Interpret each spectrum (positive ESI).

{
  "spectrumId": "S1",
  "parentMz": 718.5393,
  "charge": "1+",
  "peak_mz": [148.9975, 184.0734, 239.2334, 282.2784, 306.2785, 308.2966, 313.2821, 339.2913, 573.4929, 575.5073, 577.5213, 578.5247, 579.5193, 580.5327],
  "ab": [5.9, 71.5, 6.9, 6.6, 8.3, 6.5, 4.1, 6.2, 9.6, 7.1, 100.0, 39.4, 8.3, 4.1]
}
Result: Composition C39H77NO8P+; not identified further. Likely class: Glycerophospholipids. Retention 484 s.
Assigned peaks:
  580.5327: C36H70NO4+
  577.5213: C37H69O4+
  339.2913: C21H39O3+
  308.2966: C20H38NO+
  306.2785: C20H36NO+
  282.2784: C18H36NO+
  184.0734: C5H15NO4P+

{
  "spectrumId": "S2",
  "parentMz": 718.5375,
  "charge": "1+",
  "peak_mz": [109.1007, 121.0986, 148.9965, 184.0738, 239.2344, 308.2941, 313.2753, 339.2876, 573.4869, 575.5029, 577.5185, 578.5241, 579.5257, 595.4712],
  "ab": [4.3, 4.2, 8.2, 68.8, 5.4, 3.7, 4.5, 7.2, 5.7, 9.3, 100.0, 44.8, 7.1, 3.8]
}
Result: Composition C39H77NO8P+; not identified further. Likely class: Glycerophospholipids. Retention 519 s.
Assigned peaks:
  577.5185: C37H69O4+
  575.5029: C37H67O4+
  573.4869: C37H65O4+
  313.2753: C19H37O3+
  184.0738: C5H15NO4P+
  109.1007: C8H13+

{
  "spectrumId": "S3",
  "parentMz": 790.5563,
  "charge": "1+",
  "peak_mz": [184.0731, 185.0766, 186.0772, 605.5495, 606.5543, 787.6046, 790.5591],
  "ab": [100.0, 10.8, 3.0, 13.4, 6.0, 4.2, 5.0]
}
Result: Ion C42H81NO10P+, likely [M+H]+ of C42H80NO10P; structure open. Likely class: Glycerophospholipids. Retention 527 s.
Assigned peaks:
  790.5591: C42H81NO10P+ (precursor)
  605.5495: C39H73O4+
  184.0731: C5H15NO4P+

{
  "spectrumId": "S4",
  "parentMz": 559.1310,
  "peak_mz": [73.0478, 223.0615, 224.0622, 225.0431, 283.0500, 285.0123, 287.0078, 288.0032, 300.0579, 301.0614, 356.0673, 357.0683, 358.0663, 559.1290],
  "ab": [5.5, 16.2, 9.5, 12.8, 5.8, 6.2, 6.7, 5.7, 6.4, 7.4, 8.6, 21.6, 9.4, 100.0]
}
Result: Unassigned. Retention 537 s.

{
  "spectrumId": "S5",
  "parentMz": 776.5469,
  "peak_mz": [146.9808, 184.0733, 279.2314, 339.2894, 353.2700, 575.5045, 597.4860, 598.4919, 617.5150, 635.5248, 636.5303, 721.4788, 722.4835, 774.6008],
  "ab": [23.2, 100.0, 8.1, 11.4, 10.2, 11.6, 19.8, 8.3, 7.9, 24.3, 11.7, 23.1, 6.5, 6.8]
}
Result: No confident match or formula. Retention 541 s.

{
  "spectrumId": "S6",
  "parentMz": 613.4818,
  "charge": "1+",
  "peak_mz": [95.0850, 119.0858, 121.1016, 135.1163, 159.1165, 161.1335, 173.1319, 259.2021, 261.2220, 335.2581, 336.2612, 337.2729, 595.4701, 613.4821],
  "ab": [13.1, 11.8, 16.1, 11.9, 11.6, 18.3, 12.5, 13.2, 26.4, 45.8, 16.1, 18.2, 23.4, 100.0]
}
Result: Ion C39H65O5+, likely [M+H]+ of C39H64O5; structure open. Retention 553 s.
Assigned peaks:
  613.4821: C39H65O5+ (precursor)
  595.4701: C39H63O4+ loss of H2O
  337.2729: C21H37O3+
  335.2581: C21H35O3+
  261.2220: C18H29O+
  173.1319: C13H17+
  161.1335: C12H17+
  159.1165: C12H15+
  135.1163: C10H15+
  121.1016: C9H13+
  119.0858: C9H11+
  95.0850: C7H11+

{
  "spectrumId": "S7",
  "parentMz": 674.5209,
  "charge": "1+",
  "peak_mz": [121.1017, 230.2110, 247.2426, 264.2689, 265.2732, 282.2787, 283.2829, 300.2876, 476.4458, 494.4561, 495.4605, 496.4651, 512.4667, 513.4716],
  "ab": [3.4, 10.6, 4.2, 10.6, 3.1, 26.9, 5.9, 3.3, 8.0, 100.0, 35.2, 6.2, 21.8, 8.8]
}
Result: Ion C37H72NO9+, likely [M+H]+ of C37H71NO9; structure open. Likely class: Sphingolipids. Retention 560 s.
Assigned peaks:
  512.4667: C31H62NO4+
  494.4561: C31H60NO3+
  476.4458: C31H58NO2+
  282.2787: C18H36NO+
  264.2689: C18H34N+
  247.2426: C18H31+
  230.2110: C13H28NO2+

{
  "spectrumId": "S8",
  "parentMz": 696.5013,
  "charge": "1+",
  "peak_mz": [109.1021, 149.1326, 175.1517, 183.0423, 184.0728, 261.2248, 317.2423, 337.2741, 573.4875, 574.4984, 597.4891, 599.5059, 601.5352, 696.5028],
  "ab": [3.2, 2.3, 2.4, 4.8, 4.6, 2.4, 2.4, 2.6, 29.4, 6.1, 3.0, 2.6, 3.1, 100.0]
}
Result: Lipid HexCer 31:1;O3 (C37H71NO9, [M+Na]+); chains and positions are not fixed. This ion alone may not settle the call. Retention 560 s.
Assigned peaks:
  696.5028: C37H71NNaO9+ (precursor)
  573.4875: C35H66NaO4+
  337.2741: C21H37O3+
  149.1326: C11H17+
  109.1021: C8H13+

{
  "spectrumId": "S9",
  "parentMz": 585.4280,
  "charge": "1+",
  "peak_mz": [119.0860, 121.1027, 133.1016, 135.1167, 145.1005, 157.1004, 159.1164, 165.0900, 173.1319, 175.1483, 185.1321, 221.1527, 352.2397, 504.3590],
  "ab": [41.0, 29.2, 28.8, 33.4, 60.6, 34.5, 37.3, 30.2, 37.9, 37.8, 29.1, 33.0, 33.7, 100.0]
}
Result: Tentative composition C40H57O3+. Retention 567 s.
Chance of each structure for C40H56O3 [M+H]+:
  14% Antheraxanthin, CC(C=CC=C(C)C=CC1=C(C)CC(O)CC1(C)C)=CC=CC=C(C)C=CC=C(C)C=CC12OC1(C)CC(O)CC2(C)C
  8% capsanthin, CC(C=CC=C(C)C=CC(=O)C1(C)CC(O)CC1(C)C)=CC=CC=C(C)C=CC=C(C)C=CC1=C(C)CC(O)CC1(C)C
  4% Flavoxanthin, CC(C=CC=C(C)C=CC1C(C)=CC(O)CC1(C)C)=CC=CC=C(C)C=CC=C(C)C1C=C2C(C)(C)CC(O)CC2(C)O1
  74% not listed
Assigned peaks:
  504.3590: C34H48O3+•
  352.2397: C24H32O2+•
  221.1527: C14H21O2+
  185.1321: C14H17+
  175.1483: C13H19+
  173.1319: C13H17+
  159.1164: C12H15+
  157.1004: C12H13+
  145.1005: C11H13+
  135.1167: C10H15+
  133.1016: C10H13+
  119.0860: C9H11+

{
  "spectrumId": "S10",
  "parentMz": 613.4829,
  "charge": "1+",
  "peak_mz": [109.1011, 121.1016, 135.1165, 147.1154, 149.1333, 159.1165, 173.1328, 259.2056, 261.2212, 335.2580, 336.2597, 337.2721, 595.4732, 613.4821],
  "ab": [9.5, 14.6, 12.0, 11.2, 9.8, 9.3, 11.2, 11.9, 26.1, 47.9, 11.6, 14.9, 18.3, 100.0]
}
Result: Ion C39H65O5+, likely [M+H]+ of C39H64O5; structure open. Likely class: Glycerolipids. Retention 576 s.
Assigned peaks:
  613.4821: C39H65O5+ (precursor)
  595.4732: C39H63O4+ loss of H2O
  335.2580: C21H35O3+
  261.2212: C18H29O+
  259.2056: C18H27O+
  173.1328: C13H17+
  159.1165: C12H15+
  149.1333: C11H17+
  135.1165: C10H15+
  121.1016: C9H13+
  109.1011: C8H13+

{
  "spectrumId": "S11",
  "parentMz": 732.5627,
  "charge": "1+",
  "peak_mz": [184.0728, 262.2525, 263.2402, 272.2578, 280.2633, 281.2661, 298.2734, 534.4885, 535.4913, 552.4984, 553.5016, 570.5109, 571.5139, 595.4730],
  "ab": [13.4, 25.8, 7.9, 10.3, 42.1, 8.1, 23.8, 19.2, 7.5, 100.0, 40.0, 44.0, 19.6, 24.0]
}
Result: Ion C40H78NO10+, likely [M+H]+ of C40H77NO10; structure open. Likely class: Sphingolipids. Retention 580 s.
Assigned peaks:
  570.5109: C34H68NO5+
  552.4984: C34H66NO4+
  534.4885: C34H64NO3+
  298.2734: C18H36NO2+
  280.2633: C18H34NO+
  272.2578: C16H34NO2+
  262.2525: C18H32N+
  184.0728: C9H12O4+•

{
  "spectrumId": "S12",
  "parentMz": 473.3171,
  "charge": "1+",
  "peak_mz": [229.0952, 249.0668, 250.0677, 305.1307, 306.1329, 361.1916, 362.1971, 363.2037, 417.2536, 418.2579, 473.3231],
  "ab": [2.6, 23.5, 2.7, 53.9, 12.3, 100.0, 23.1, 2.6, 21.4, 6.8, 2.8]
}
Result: Ion C29H46O3P+, likely [M+H]+ of C29H45O3P; structure open. Retention 588 s.
Chance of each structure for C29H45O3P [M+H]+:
  25% CC(C)(C)c1ccc(OP(C)(=O)Oc2ccc(C(C)(C)C)cc2C(C)(C)C)c(C(C)(C)C)c1
  14% bis(2,4-ditert-butylphenyl) methyl phosphite, COP(Oc1ccc(C(C)(C)C)cc1C(C)(C)C)Oc1ccc(C(C)(C)C)cc1C(C)(C)C
  11% Cc1cc(C(C)(C)C)c(OP(O)Oc2ccc(C(C)(C)C)cc2C(C)(C)C)c(C(C)(C)C)c1
  50% not listed
Assigned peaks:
  473.3231: C29H46O3P+ (precursor)
  417.2536: C25H38O3P+ loss of C4H8
  361.1916: C21H30O3P+
  305.1307: C17H22O3P+
  249.0668: C13H14O3P+

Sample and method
Source given for the study: food metagenome
MS platform: maXis
Food description: green lentils uncooked
Extract: ethanol
Material: Lentils_dry_cooked_NS_as_to_fat_added_in_cooking
Method: C18 RP-UHPLC, positive mode LC-MS/MS, Bruker maXis Impact
Project: GFOP - Food - Plate22 grain complex
Keywords: Global FoodOmics, GFOP, grain, complex, metabolome, microbiome
